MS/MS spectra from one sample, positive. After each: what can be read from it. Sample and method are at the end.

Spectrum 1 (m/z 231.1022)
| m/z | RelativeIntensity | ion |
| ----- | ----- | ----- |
| 115.0547 | 1.00 | C9H7+ |
| 185.0965 | 0.59 | C13H13O+ loss of CH2O2 |
| 153.0701 | 0.33 | C12H9+ loss of C2H6O3 |
| 181.0651 | 0.29 | C13H9O+ loss of CH6O2 |
| 155.0857 | 0.27 | C12H11+ loss of C2H4O3 |
| 231.1021 | 0.21 | C14H15O3+ (precursor) |
| 213.0914 | 0.19 | C14H13O2+ loss of H2O |
| 129.0702 | 0.16 | C10H9+ |
| 199.0757 | 0.16 | C13H11O2+ loss of CH4O |
| 171.0808 | 0.13 | C12H11O+ loss of C2H4O2 |
| 91.0549 | 0.08 | C7H7+ benzyl/tropylium |
| 143.0858 | 0.06 | C11H11+ loss of C3H4O3 |
| 157.0651 | 0.06 | C11H9O+ loss of C3H6O2 |
| 170.0729 | 0.05 |  |
Result: C14H14O3, seen as [M+H]+. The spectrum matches Kawain, COC1=CC(=O)OC(C=Cc2ccccc2)C1 (MSI level 2). Retention 10.7 min.

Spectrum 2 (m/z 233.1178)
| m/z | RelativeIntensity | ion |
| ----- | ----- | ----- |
| 187.1122 | 1.00 | C13H15O+ loss of CH2O2 |
| 117.0704 | 0.81 | C9H9+ |
| 233.1178 | 0.42 | C14H17O3+ (precursor) |
| 91.0549 | 0.27 | C7H7+ benzyl/tropylium |
| 155.0859 | 0.24 | C12H11+ loss of C2H6O3 |
| 215.1072 | 0.19 | C14H15O2+ loss of H2O |
| 183.0811 | 0.10 | C13H11O+ loss of CH6O2 |
| 129.0704 | 0.08 | C10H9+ |
| 159.0809 | 0.08 | C11H11O+ loss of C3H6O2 |
| 105.0705 | 0.04 | C8H9+ (piece *CCc1ccccc1) |
| 173.0971 | 0.04 | C12H13O+ loss of C2H4O2 |
| 201.0918 | 0.04 | C13H13O2+ loss of CH4O |
| 157.1018 | 0.04 | C12H13+ loss of C2H4O3 |
| 141.0701 | 0.04 | C11H9+ loss of C3H8O3 |
Result: Dihydrokavain, C14H16O3, [M+H]+, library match (level 2). SMILES COC1=CC(=O)OC(CCc2ccccc2)C1. Retention 10.7 min.

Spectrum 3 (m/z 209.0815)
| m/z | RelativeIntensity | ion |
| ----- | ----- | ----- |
| 149.0601 | 1.00 | C9H9O2+ loss of C2H4O2 |
| 84.9604 | 0.50 |  |
| 177.0550 | 0.37 | C10H9O3+ loss of CH4O |
| 143.9971 | 0.24 |  |
| 125.9866 | 0.16 |  |
| 145.0009 | 0.13 |  |
| 126.9903 | 0.10 |  |
| 85.9638 | 0.07 |  |
| 102.9708 | 0.07 |  |
| 209.0809 | 0.07 | C11H13O4+ (precursor) |
| 121.0652 | 0.06 | C8H9O+ loss of C3H4O3 |
Result: Composition C11H13O4+; not identified further. Estimated probability 1.00. Retention 10.7 min.

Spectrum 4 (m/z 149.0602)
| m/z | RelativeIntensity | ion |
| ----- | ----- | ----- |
| 131.0495 | 1.00 | C9H7O+ loss of H2O |
| 103.0548 | 0.42 | C8H7+ loss of CH2O2 |
| 149.0600 | 0.41 | C9H9O2+ (precursor) |
Result: Composition C9H9O2+; not identified further. Estimated probability 1.00. Retention 10.7 min.

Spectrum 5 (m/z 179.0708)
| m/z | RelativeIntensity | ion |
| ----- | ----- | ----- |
| 119.0496 | 1.00 | C8H7O+ loss of C2H4O2 |
| 147.0443 | 0.44 | C9H7O2+ loss of CH4O |
| 91.0549 | 0.18 | C7H7+ loss of C3H4O3 |
| 179.0708 | 0.12 | C10H11O3+ (precursor) |
| 151.0757 | 0.08 | C9H11O2+ loss of CO |
| 165.0549 | 0.07 | C9H9O3+ loss of CH2 |
| 133.0651 | 0.05 | C9H9O+ loss of CH2O2 |
| 161.0600 | 0.05 | C10H9O2+ loss of H2O |
Result: Composition C10H11O3+; not identified further. Estimated probability 1.00. Retention 10.7 min.

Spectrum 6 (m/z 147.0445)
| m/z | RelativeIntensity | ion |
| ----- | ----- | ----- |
| 147.0444 | 1.00 | C9H7O2+ (precursor) |
| 119.0496 | 0.86 | C8H7O+ loss of CO |
| 91.0549 | 0.53 | C7H7+ loss of C2O2 |
| 123.9648 | 0.21 |  |
| 124.0154 | 0.10 |  |
| 83.0135 | 0.03 |  |
Result: Composition C9H7O2+; not identified further. Estimated probability 1.00. Retention 10.7 min.

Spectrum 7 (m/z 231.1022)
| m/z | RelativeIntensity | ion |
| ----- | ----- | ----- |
| 115.0547 | 1.00 | C9H7+ |
| 185.0966 | 0.58 | C13H13O+ loss of CH2O2 |
| 153.0702 | 0.33 | C12H9+ loss of C2H6O3 |
| 181.0652 | 0.32 | C13H9O+ loss of CH6O2 |
| 155.0858 | 0.27 | C12H11+ loss of C2H4O3 |
| 231.1023 | 0.21 | C14H15O3+ (precursor) |
| 213.0914 | 0.20 | C14H13O2+ loss of H2O |
| 129.0703 | 0.17 | C10H9+ |
| 199.0759 | 0.16 | C13H11O2+ loss of CH4O |
| 171.0809 | 0.12 | C12H11O+ loss of C2H4O2 |
| 157.0651 | 0.07 | C11H9O+ loss of C3H6O2 |
| 91.0549 | 0.06 | C7H7+ benzyl/tropylium |
| 143.0859 | 0.05 | C11H11+ loss of C3H4O3 |
| 187.1120 | 0.05 | C13H15O+ loss of CO2 |
Result: [M+H]+, C14H14O3, COC1=CC(=O)OC(C=Cc2ccccc2)C1, Kawain [level 2]. Retention 10.8 min.

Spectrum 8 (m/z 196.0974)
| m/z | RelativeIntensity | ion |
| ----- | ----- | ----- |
| 119.0496 | 1.00 | C8H7O+ loss of C2H7NO2 |
| 147.0444 | 0.73 | C9H7O2+ loss of CH7NO |
| 179.0706 | 0.27 | C10H11O3+ loss of NH3 |
| 151.0757 | 0.15 | C9H11O2+ loss of CH3NO |
| 113.9642 | 0.12 |  |
| 91.0549 | 0.08 | C7H7+ |
| 165.0548 | 0.08 | C9H9O3+ loss of CH5N |
| 131.9746 | 0.07 |  |
| 172.9779 | 0.06 |  |
| 121.0651 | 0.04 | C8H9O+ loss of C2H5NO2 |
| 149.9618 | 0.04 |  |
| 73.0292 | 0.03 |  |
| 131.9517 | 0.03 |  |
Result: Level 3: related to the [M+H]+ ion of 6,7-Dimethoxy-1,2,3,4-tetrahydroisoquinoline, COc1cc2c(cc1OC)CNCC2, with +O -CH2 (+1.9793 Da). Formula C10H13NO3, [M+H]+. The formula is firmer than the structure. Retention 10.8 min.

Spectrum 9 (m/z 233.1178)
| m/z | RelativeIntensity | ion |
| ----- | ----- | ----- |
| 187.1122 | 1.00 | C13H15O+ loss of CH2O2 |
| 117.0704 | 0.79 | C9H9+ |
| 233.1177 | 0.43 | C14H17O3+ (precursor) |
| 91.0549 | 0.26 | C7H7+ benzyl/tropylium |
| 155.0858 | 0.23 | C12H11+ loss of C2H6O3 |
| 215.1072 | 0.18 | C14H15O2+ loss of H2O |
| 183.0810 | 0.11 | C13H11O+ loss of CH6O2 |
| 129.0703 | 0.09 | C10H9+ |
| 159.0809 | 0.08 | C11H11O+ loss of C3H6O2 |
| 201.0918 | 0.04 | C13H13O2+ loss of CH4O |
| 173.0967 | 0.04 | C12H13O+ loss of C2H4O2 |
| 105.0705 | 0.04 | C8H9+ (piece *CCc1ccccc1) |
| 115.0547 | 0.03 | C9H7+ |
Result: Neutral formula C14H16O3 ([M+H]+); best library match Dihydrokavain, SMILES O=C1C=C(OC)CC(CCc2ccccc2)O1. Retention 10.8 min.

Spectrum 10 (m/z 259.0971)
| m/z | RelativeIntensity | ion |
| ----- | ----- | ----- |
| 259.0969 | 1.00 | C15H15O4+ (precursor) |
| 231.1022 | 0.27 | C14H15O3+ loss of CO |
| 161.0602 | 0.19 | C10H9O2+ loss of C5H6O2 |
| 216.0785 | 0.06 | C13H12O3+• |
| 199.0762 | 0.05 | C13H11O2+ loss of C2H4O2 |
| 171.0809 | 0.03 | C12H11O+ loss of C3H4O3 |
| 209.0601 | 0.03 | C14H9O2+ loss of CH6O2 |
| 227.0708 | 0.03 | C14H11O3+ loss of CH4O |
| 203.1069 | 0.02 | C13H15O2+ loss of C2O2 |
| 213.0921 | 0.01 | C14H13O2+ loss of CH2O2 |
| 185.0597 | 0.01 | C12H9O2+ loss of C3H6O2 |
| 123.0445 | 0.01 | C7H7O2+ |
| 113.9642 | 0.01 |  |
| 198.0687 | 0.01 |  |
Result: C15H14O4, seen as [M+H]+. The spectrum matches Yangonin, COc1ccc(C=Cc2cc(OC)cc(=O)o2)cc1 (MSI level 2). Compound class: Kavalactones. Retention 10.8 min.

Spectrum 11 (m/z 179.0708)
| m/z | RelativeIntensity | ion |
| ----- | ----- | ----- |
| 119.0496 | 1.00 | C8H7O+ loss of C2H4O2 |
| 147.0444 | 0.46 | C9H7O2+ loss of CH4O |
| 91.0549 | 0.18 | C7H7+ loss of C3H4O3 |
| 179.0711 | 0.11 | C10H11O3+ (precursor) |
| 151.0758 | 0.07 | C9H11O2+ loss of CO |
| 133.0652 | 0.06 | C9H9O+ loss of CH2O2 |
| 165.0551 | 0.06 | C9H9O3+ loss of CH2 |
| 161.0600 | 0.05 | C10H9O2+ loss of H2O |
Result: Composition C10H11O3+; not identified further. Estimated probability 1.00. Possibly an in-source product of scan 8. Retention 10.8 min.

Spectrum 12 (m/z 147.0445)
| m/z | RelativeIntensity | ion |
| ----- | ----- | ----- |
| 147.0443 | 1.00 | C9H7O2+ (precursor) |
| 119.0496 | 0.66 | C8H7O+ loss of CO |
| 91.0549 | 0.39 | C7H7+ loss of C2O2 |
| 123.9648 | 0.28 |  |
| 124.0154 | 0.16 |  |
| 83.0135 | 0.04 | C4H3O2+ loss of C5H4 |
| 105.9544 | 0.03 |  |
| 64.9281 | 0.03 |  |
| 142.0259 | 0.02 |  |
| 101.0601 | 0.02 |  |
Result: Composition C9H7O2+; not identified further. Estimated probability 1.00. Retention 10.8 min.

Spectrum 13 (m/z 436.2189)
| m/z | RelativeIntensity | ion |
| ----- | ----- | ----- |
| 153.1277 | 1.00 | C10H17O+ |
| 171.1383 | 0.35 | C10H19O2+ |
| 135.1171 | 0.17 | C10H15+ |
| 105.0188 | 0.13 | C3H5O4+ |
| 127.0394 | 0.12 | C6H7O3+ |
| 401.1811 | 0.12 | C19H29O9+ loss of H2O + NH3 |
| 97.0654 | 0.09 | C6H9O+ |
| 85.0291 | 0.08 | C4H5O2+ |
| 145.0499 | 0.08 | C6H9O4+ |
| 97.0291 | 0.06 | C5H5O2+ |
| 231.0504 | 0.05 | C9H11O7+ |
| 249.0605 | 0.04 | C9H13O8+ |
| 419.1919 | 0.04 | C19H31O10+ loss of NH3 |
| 107.0859 | 0.04 |  |
Result: C19H34NO10+; most likely C19H30O10 as [M+NH4]+. No structure assigned. Estimated probability 0.90. Retention 10.9 min.

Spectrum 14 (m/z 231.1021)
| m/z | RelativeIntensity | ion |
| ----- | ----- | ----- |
| 115.0548 | 1.00 | C9H7+ |
| 185.0965 | 0.60 | C13H13O+ loss of CH2O2 |
| 153.0702 | 0.33 | C12H9+ loss of C2H6O3 |
| 181.0652 | 0.30 | C13H9O+ loss of CH6O2 |
| 155.0858 | 0.27 | C12H11+ loss of C2H4O3 |
| 231.1023 | 0.21 | C14H15O3+ (precursor) |
| 213.0914 | 0.20 | C14H13O2+ loss of H2O |
| 199.0758 | 0.18 | C13H11O2+ loss of CH4O |
| 129.0703 | 0.18 | C10H9+ |
| 171.0808 | 0.14 | C12H11O+ loss of C2H4O2 |
| 91.0549 | 0.07 | C7H7+ benzyl/tropylium |
| 157.0652 | 0.07 | C11H9O+ loss of C3H6O2 |
| 170.0729 | 0.06 |  |
| 143.0859 | 0.06 | C11H11+ loss of C3H4O3 |
Result: C14H14O3, seen as [M+H]+. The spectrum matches Kawain, COC1=CC(=O)OC(C=Cc2ccccc2)C1 (MSI level 2). Belongs to Phenylpropanoids and polyketides / Kavalactones. Possibly an in-source product of scan 10. Retention 10.9 min.

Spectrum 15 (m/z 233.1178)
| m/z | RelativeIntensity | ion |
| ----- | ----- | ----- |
| 187.1122 | 1.00 | C13H15O+ loss of CH2O2 |
| 117.0704 | 0.83 | C9H9+ |
| 233.1177 | 0.43 | C14H17O3+ (precursor) |
| 91.0549 | 0.27 | C7H7+ benzyl/tropylium |
| 155.0858 | 0.23 | C12H11+ loss of C2H6O3 |
| 215.1072 | 0.20 | C14H15O2+ loss of H2O |
| 183.0810 | 0.11 | C13H11O+ loss of CH6O2 |
| 129.0703 | 0.08 | C10H9+ |
| 159.0809 | 0.07 | C11H11O+ loss of C3H6O2 |
| 201.0916 | 0.04 | C13H13O2+ loss of CH4O |
| 173.0968 | 0.04 | C12H13O+ loss of C2H4O2 |
| 105.0704 | 0.04 | C8H9+ (piece *CCc1ccccc1) |
| 115.0547 | 0.03 | C9H7+ |
| 141.0704 | 0.03 | C11H9+ loss of C3H8O3 |
Result: Level 2: Dihydrokavain | C14H16O3 | [M+H]+ | COC1=CC(=O)OC(CCc2ccccc2)C1. (Phenylpropanoids and polyketides / Kavalactones). Retention 10.9 min.

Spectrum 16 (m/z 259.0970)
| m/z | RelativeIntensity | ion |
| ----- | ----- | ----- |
| 259.0966 | 1.00 | C15H15O4+ (precursor) |
| 231.1019 | 0.26 | C14H15O3+ loss of CO |
| 161.0599 | 0.18 | C10H9O2+ loss of C5H6O2 |
| 199.0760 | 0.07 | C13H11O2+ loss of C2H4O2 |
| 216.0784 | 0.05 | C13H12O3+• |
| 171.0803 | 0.04 | C12H11O+ loss of C3H4O3 |
| 209.0599 | 0.04 | C14H9O2+ loss of CH6O2 |
| 227.0704 | 0.03 | C14H11O3+ loss of CH4O |
| 203.1068 | 0.03 | C13H15O2+ loss of C2O2 |
| 123.0449 | 0.02 | C7H7O2+ |
| 58.0660 | 0.01 |  |
| 185.0598 | 0.01 | C12H9O2+ loss of C3H6O2 |
| 213.0903 | 0.01 |  |
| 217.9606 | 0.01 |  |
Result: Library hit: Yangonin; C15H14O4; [M+H]+; o1c(C=Cc2ccc(OC)cc2)cc(OC)cc1=O. Belongs to Phenylpropanoids and polyketides > Kavalactones. Retention 10.9 min.

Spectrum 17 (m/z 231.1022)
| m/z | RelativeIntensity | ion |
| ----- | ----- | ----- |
| 115.0548 | 1.00 | C9H7+ |
| 185.0965 | 0.61 | C13H13O+ loss of CH2O2 |
| 153.0702 | 0.34 | C12H9+ loss of C2H6O3 |
| 181.0652 | 0.30 | C13H9O+ loss of CH6O2 |
| 155.0858 | 0.28 | C12H11+ loss of C2H4O3 |
| 231.1025 | 0.21 | C14H15O3+ (precursor) |
| 213.0915 | 0.19 | C14H13O2+ loss of H2O |
| 129.0703 | 0.16 | C10H9+ |
| 199.0758 | 0.16 | C13H11O2+ loss of CH4O |
| 171.0809 | 0.13 | C12H11O+ loss of C2H4O2 |
| 91.0549 | 0.07 | C7H7+ benzyl/tropylium |
| 157.0651 | 0.07 | C11H9O+ loss of C3H6O2 |
| 170.0729 | 0.06 |  |
| 143.0858 | 0.05 | C11H11+ loss of C3H4O3 |
Result: C14H14O3, seen as [M+H]+. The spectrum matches Kawain, COC1=CC(=O)OC(C=Cc2ccccc2)C1 (MSI level 2). Belongs to Phenylpropanoids and polyketides / Kavalactones. Possibly an in-source product of scan 16. Retention 11.0 min.

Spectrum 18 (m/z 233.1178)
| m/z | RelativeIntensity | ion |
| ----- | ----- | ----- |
| 187.1122 | 1.00 | C13H15O+ loss of CH2O2 |
| 117.0704 | 0.81 | C9H9+ |
| 233.1177 | 0.44 | C14H17O3+ (precursor) |
| 91.0549 | 0.27 | C7H7+ benzyl/tropylium |
| 155.0858 | 0.23 | C12H11+ loss of C2H6O3 |
| 215.1072 | 0.20 | C14H15O2+ loss of H2O |
| 183.0810 | 0.12 | C13H11O+ loss of CH6O2 |
| 159.0807 | 0.09 | C11H11O+ loss of C3H6O2 |
| 129.0702 | 0.08 | C10H9+ |
| 201.0914 | 0.05 | C13H13O2+ loss of CH4O |
| 105.0704 | 0.05 | C8H9+ (piece *CCc1ccccc1) |
| 115.0546 | 0.03 | C9H7+ |
| 173.0966 | 0.03 | C12H13O+ loss of C2H4O2 |
| 141.0701 | 0.03 | C11H9+ loss of C3H8O3 |
Result: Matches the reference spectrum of Dihydrokavain. Formula C14H16O3, ion [M+H]+, structure COC1=CC(=O)OC(CCc2ccccc2)C1. Compound class: Phenylpropanoids and polyketides > Kavalactones. Retention 11.0 min.

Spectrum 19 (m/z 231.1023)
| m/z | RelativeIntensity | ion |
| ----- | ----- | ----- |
| 115.0547 | 1.00 | C9H7+ |
| 185.0965 | 0.62 | C13H13O+ loss of CH2O2 |
| 153.0702 | 0.35 | C12H9+ loss of C2H6O3 |
| 181.0652 | 0.31 | C13H9O+ loss of CH6O2 |
| 155.0858 | 0.29 | C12H11+ loss of C2H4O3 |
| 213.0914 | 0.21 | C14H13O2+ loss of H2O |
| 231.1022 | 0.20 | C14H15O3+ (precursor) |
| 129.0703 | 0.17 | C10H9+ |
| 199.0757 | 0.16 | C13H11O2+ loss of CH4O |
| 171.0808 | 0.13 | C12H11O+ loss of C2H4O2 |
| 91.0549 | 0.08 | C7H7+ benzyl/tropylium |
| 157.0651 | 0.07 | C11H9O+ loss of C3H6O2 |
| 170.0730 | 0.06 |  |
| 143.0860 | 0.05 | C11H11+ loss of C3H4O3 |
Result: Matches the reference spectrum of Kawain. Formula C14H14O3, ion [M+H]+, structure COC1=CC(=O)OC(C=Cc2ccccc2)C1. Retention 11.1 min.

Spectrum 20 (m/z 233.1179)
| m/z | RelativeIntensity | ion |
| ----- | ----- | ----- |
| 187.1122 | 1.00 | C13H15O+ loss of CH2O2 |
| 117.0704 | 0.82 | C9H9+ |
| 233.1177 | 0.44 | C14H17O3+ (precursor) |
| 91.0549 | 0.28 | C7H7+ benzyl/tropylium |
| 155.0859 | 0.23 | C12H11+ loss of C2H6O3 |
| 215.1072 | 0.20 | C14H15O2+ loss of H2O |
| 183.0810 | 0.10 | C13H11O+ loss of CH6O2 |
| 129.0703 | 0.08 | C10H9+ |
| 159.0809 | 0.08 | C11H11O+ loss of C3H6O2 |
| 173.0964 | 0.04 | C12H13O+ loss of C2H4O2 |
| 201.0917 | 0.04 | C13H13O2+ loss of CH4O |
| 105.0705 | 0.04 | C8H9+ (piece *CCc1ccccc1) |
| 115.0548 | 0.04 | C9H7+ |
| 141.0702 | 0.03 | C11H9+ loss of C3H8O3 |
Result: Neutral formula C14H16O3 ([M+H]+); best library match Dihydrokavain, SMILES C1(OC)=CC(=O)OC(CCc2ccccc2)C1. Compound class: Phenylpropanoids and polyketides / Kavalactones. Retention 11.1 min.

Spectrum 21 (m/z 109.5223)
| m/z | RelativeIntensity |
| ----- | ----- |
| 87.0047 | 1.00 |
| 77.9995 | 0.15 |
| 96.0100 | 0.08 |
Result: Unknown. Retention 11.1 min.

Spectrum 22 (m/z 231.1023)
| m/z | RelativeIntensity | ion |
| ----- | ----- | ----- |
| 115.0548 | 1.00 | C9H7+ |
| 185.0966 | 0.62 | C13H13O+ loss of CH2O2 |
| 153.0702 | 0.33 | C12H9+ loss of C2H6O3 |
| 181.0652 | 0.30 | C13H9O+ loss of CH6O2 |
| 155.0858 | 0.28 | C12H11+ loss of C2H4O3 |
| 231.1024 | 0.21 | C14H15O3+ (precursor) |
| 213.0916 | 0.18 | C14H13O2+ loss of H2O |
| 199.0759 | 0.16 | C13H11O2+ loss of CH4O |
| 129.0703 | 0.16 | C10H9+ |
| 171.0809 | 0.13 | C12H11O+ loss of C2H4O2 |
| 91.0549 | 0.08 | C7H7+ benzyl/tropylium |
| 157.0652 | 0.07 | C11H9O+ loss of C3H6O2 |
| 170.0730 | 0.06 |  |
| 143.0858 | 0.05 | C11H11+ loss of C3H4O3 |
Result: C14H14O3, seen as [M+H]+. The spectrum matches Kawain, COC1=CC(=O)OC(C=Cc2ccccc2)C1 (MSI level 2). Class: Phenylpropanoids and polyketides / Kavalactones. Retention 11.2 min.

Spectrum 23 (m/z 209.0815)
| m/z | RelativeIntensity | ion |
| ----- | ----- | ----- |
| 149.0601 | 1.00 | C9H9O2+ loss of C2H4O2 |
| 84.9604 | 0.48 |  |
| 177.0551 | 0.37 | C10H9O3+ loss of CH4O |
| 143.9971 | 0.20 |  |
| 125.9867 | 0.14 |  |
| 145.0011 | 0.10 |  |
| 126.9904 | 0.09 |  |
| 209.0812 | 0.07 | C11H13O4+ (precursor) |
| 121.0652 | 0.07 | C8H9O+ loss of C3H4O3 |
| 102.9710 | 0.06 |  |
| 85.9638 | 0.06 |  |
Result: Composition C11H13O4+; not identified further. Estimated probability 1.00. Retention 11.2 min.

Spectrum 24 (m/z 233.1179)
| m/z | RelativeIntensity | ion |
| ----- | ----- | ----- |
| 187.1123 | 1.00 | C13H15O+ loss of CH2O2 |
| 117.0704 | 0.79 | C9H9+ |
| 233.1178 | 0.43 | C14H17O3+ (precursor) |
| 91.0549 | 0.27 | C7H7+ benzyl/tropylium |
| 155.0859 | 0.25 | C12H11+ loss of C2H6O3 |
| 215.1073 | 0.18 | C14H15O2+ loss of H2O |
| 183.0811 | 0.11 | C13H11O+ loss of CH6O2 |
| 129.0704 | 0.08 | C10H9+ |
| 159.0808 | 0.08 | C11H11O+ loss of C3H6O2 |
| 115.0548 | 0.04 | C9H7+ |
| 201.0918 | 0.04 | C13H13O2+ loss of CH4O |
| 105.0706 | 0.04 | C8H9+ (piece *CCc1ccccc1) |
| 173.0966 | 0.04 | C12H13O+ loss of C2H4O2 |
| 141.0701 | 0.03 | C11H9+ loss of C3H8O3 |
Result: Dihydrokavain, C14H16O3, [M+H]+, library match (level 2). SMILES COC1=CC(=O)OC(CCc2ccccc2)C1. Retention 11.2 min.

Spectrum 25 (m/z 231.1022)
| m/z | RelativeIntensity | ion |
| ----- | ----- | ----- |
| 115.0548 | 1.00 | C9H7+ |
| 185.0966 | 0.64 | C13H13O+ loss of CH2O2 |
| 153.0702 | 0.32 | C12H9+ loss of C2H6O3 |
| 181.0652 | 0.32 | C13H9O+ loss of CH6O2 |
| 155.0859 | 0.29 | C12H11+ loss of C2H4O3 |
| 231.1024 | 0.21 | C14H15O3+ (precursor) |
| 213.0915 | 0.19 | C14H13O2+ loss of H2O |
| 129.0703 | 0.18 | C10H9+ |
| 199.0759 | 0.17 | C13H11O2+ loss of CH4O |
| 171.0808 | 0.13 | C12H11O+ loss of C2H4O2 |
| 91.0549 | 0.08 | C7H7+ benzyl/tropylium |
| 157.0651 | 0.07 | C11H9O+ loss of C3H6O2 |
| 170.0731 | 0.06 |  |
| 143.0858 | 0.05 | C11H11+ loss of C3H4O3 |
Result: [M+H]+, C14H14O3, COC1=CC(=O)OC(C=Cc2ccccc2)C1, Kawain [level 2]. Retention 11.3 min.

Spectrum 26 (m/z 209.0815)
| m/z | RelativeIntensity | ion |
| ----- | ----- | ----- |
| 149.0601 | 1.00 | C9H9O2+ loss of C2H4O2 |
| 177.0550 | 0.38 | C10H9O3+ loss of CH4O |
| 84.9604 | 0.32 |  |
| 143.9972 | 0.13 |  |
| 125.9867 | 0.10 |  |
| 145.0009 | 0.08 |  |
| 121.0652 | 0.07 | C8H9O+ loss of C3H4O3 |
| 209.0810 | 0.06 | C11H13O4+ (precursor) |
| 126.9904 | 0.05 |  |
| 102.9709 | 0.05 |  |
| 85.9637 | 0.05 |  |
Result: Composition C11H13O4+; not identified further. Estimated probability 1.00. Retention 11.3 min.

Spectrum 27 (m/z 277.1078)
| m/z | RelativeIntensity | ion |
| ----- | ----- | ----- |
| 161.0600 | 1.00 | C10H9O2+ |
| 135.0444 | 0.92 | C8H7O2+ methylenedioxybenzyl or methoxybenzoyl |
| 277.1077 | 0.27 | C15H17O5+ (precursor) |
| 131.0495 | 0.21 | C9H7O+ |
| 245.0813 | 0.10 | C14H13O4+ loss of CH4O |
| 227.0709 | 0.10 | C14H11O3+ loss of CH6O2 |
| 259.0954 | 0.07 |  |
| 199.0753 | 0.04 | C13H11O2+ loss of C2H6O3 |
| 155.0705 | 0.04 | C8H11O3+ (piece *CCC1CC(OC)=CC(=O)O1) |
| 212.9457 | 0.04 |  |
| 203.0714 | 0.04 | C12H11O3+ loss of C3H6O2 |
| 217.0495 | 0.04 | C12H9O4+ loss of C3H8O |
Result: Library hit: 7,8-dihydromethysticin; C15H16O5; [M+H]+; COC1=CC(=O)OC(CCc2ccc3c(c2)OCO3)C1. Retention 11.3 min.

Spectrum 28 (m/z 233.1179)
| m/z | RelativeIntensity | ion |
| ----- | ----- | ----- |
| 187.1122 | 1.00 | C13H15O+ loss of CH2O2 |
| 117.0704 | 0.79 | C9H9+ |
| 233.1178 | 0.41 | C14H17O3+ (precursor) |
| 91.0549 | 0.25 | C7H7+ benzyl/tropylium |
| 155.0859 | 0.25 | C12H11+ loss of C2H6O3 |
| 215.1072 | 0.20 | C14H15O2+ loss of H2O |
| 183.0810 | 0.11 | C13H11O+ loss of CH6O2 |
| 159.0808 | 0.09 | C11H11O+ loss of C3H6O2 |
| 129.0702 | 0.08 | C10H9+ |
| 201.0919 | 0.05 | C13H13O2+ loss of CH4O |
| 141.0701 | 0.04 | C11H9+ loss of C3H8O3 |
| 173.0967 | 0.04 | C12H13O+ loss of C2H4O2 |
| 105.0704 | 0.04 | C8H9+ (piece *CCc1ccccc1) |
| 115.0547 | 0.03 | C9H7+ |
Result: C14H16O3, seen as [M+H]+. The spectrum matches Dihydrokavain, COC1=CC(=O)OC(CCc2ccccc2)C1 (MSI level 2). Class: Kavalactones. Retention 11.3 min.

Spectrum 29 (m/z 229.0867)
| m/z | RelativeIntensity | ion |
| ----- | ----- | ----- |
| 229.0864 | 1.00 | C14H13O3+ (precursor) |
| 201.0914 | 0.16 | C13H13O2+ loss of CO |
| 131.0496 | 0.11 | C9H7O+ loss of C5H6O2 |
| 186.0680 | 0.03 | C12H10O2+• |
| 141.0700 | 0.03 | C11H9+ loss of C3H4O3 |
| 163.9397 | 0.02 |  |
| 169.0651 | 0.02 | C12H9O+ loss of C2H4O2 |
| 183.0809 | 0.02 | C13H11O+ loss of CH2O2 |
| 197.0598 | 0.02 | C13H9O2+ loss of CH4O |
| 187.9594 | 0.01 |  |
| 186.9565 | 0.01 |  |
| 164.9429 | 0.01 |  |
| 179.0495 | 0.01 | C13H7O+ loss of CH6O2 |
| 182.9539 | 0.01 |  |
Result: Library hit: Desmethoxyyangonin; C14H12O3; [M+H]+; COc1cc(C=Cc2ccccc2)oc(=O)c1. Retention 11.3 min.

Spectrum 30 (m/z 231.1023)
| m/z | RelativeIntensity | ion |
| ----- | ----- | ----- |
| 115.0548 | 1.00 | C9H7+ |
| 185.0966 | 0.63 | C13H13O+ loss of CH2O2 |
| 153.0703 | 0.35 | C12H9+ loss of C2H6O3 |
| 181.0652 | 0.30 | C13H9O+ loss of CH6O2 |
| 155.0859 | 0.28 | C12H11+ loss of C2H4O3 |
| 231.1024 | 0.21 | C14H15O3+ (precursor) |
| 213.0915 | 0.19 | C14H13O2+ loss of H2O |
| 199.0759 | 0.17 | C13H11O2+ loss of CH4O |
| 129.0703 | 0.17 | C10H9+ |
| 171.0809 | 0.14 | C12H11O+ loss of C2H4O2 |
| 91.0549 | 0.07 | C7H7+ benzyl/tropylium |
| 157.0652 | 0.07 | C11H9O+ loss of C3H6O2 |
| 170.0730 | 0.06 |  |
| 143.0860 | 0.05 | C11H11+ loss of C3H4O3 |
Result: C14H14O3, seen as [M+H]+. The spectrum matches Kawain, COC1=CC(=O)OC(C=Cc2ccccc2)C1 (MSI level 2). Retention 11.4 min.

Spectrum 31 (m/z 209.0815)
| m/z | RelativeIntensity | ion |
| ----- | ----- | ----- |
| 149.0601 | 1.00 | C9H9O2+ loss of C2H4O2 |
| 177.0550 | 0.36 | C10H9O3+ loss of CH4O |
| 84.9604 | 0.23 |  |
| 143.9972 | 0.10 |  |
| 125.9867 | 0.07 |  |
| 121.0653 | 0.07 | C8H9O+ loss of C3H4O3 |
| 209.0813 | 0.06 | C11H13O4+ (precursor) |
| 145.0011 | 0.05 |  |
| 126.9902 | 0.04 |  |
| 102.9709 | 0.03 |  |
Result: Composition C11H13O4+; not identified further. Estimated probability 1.00. Retention 11.4 min.

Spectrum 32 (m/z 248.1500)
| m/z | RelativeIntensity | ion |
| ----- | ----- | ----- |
| 111.0810 | 1.00 | C7H11O+ |
| 171.1020 | 0.57 | C9H15O3+ loss of C2H7NO2 |
| 93.0707 | 0.22 | C7H9+ |
| 85.0656 | 0.17 | C5H9O+ |
Result: C11H22NO5+; most likely C11H18O5 as [M+NH4]+. No structure assigned. Likely class: Carboxylic acids and derivatives. Estimated probability 0.98. Retention 11.4 min.
Structure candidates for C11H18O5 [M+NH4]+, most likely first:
- [(2S,3R,6S)-3-acetyloxy-6-methyloxan-2-yl]methyl acetate, CC(=O)OCC1OC(C)CCC1OC(C)=O (6%)
- CC(=O)OC1CC(C)OC(C)C1OC(C)=O (in silico) (3%)
- [(2S,4R)-4-acetyloxy-6-methyloxan-2-yl]methyl acetate, CC(=O)OCC1CC(OC(C)=O)CC(C)O1 (3%)
- none of these (88%)

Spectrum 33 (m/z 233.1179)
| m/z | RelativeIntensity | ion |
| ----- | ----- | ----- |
| 187.1122 | 1.00 | C13H15O+ loss of CH2O2 |
| 117.0704 | 0.84 | C9H9+ |
| 233.1177 | 0.43 | C14H17O3+ (precursor) |
| 91.0549 | 0.26 | C7H7+ benzyl/tropylium |
| 155.0858 | 0.24 | C12H11+ loss of C2H6O3 |
| 215.1072 | 0.20 | C14H15O2+ loss of H2O |
| 183.0810 | 0.10 | C13H11O+ loss of CH6O2 |
| 159.0808 | 0.09 | C11H11O+ loss of C3H6O2 |
| 129.0703 | 0.08 | C10H9+ |
| 201.0918 | 0.05 | C13H13O2+ loss of CH4O |
| 105.0705 | 0.04 | C8H9+ (piece *CCc1ccccc1) |
| 115.0547 | 0.04 | C9H7+ |
| 173.0967 | 0.04 | C12H13O+ loss of C2H4O2 |
| 141.0702 | 0.03 | C11H9+ loss of C3H8O3 |
Result: [M+H]+, C14H16O3, COC1=CC(=O)OC(CCc2ccccc2)C1, Dihydrokavain [level 2]. Class: Kavalactones. Retention 11.4 min.

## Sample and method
Organism or sample type: Piper betle
Instrument: Q Exactive
Material: leaf
Title: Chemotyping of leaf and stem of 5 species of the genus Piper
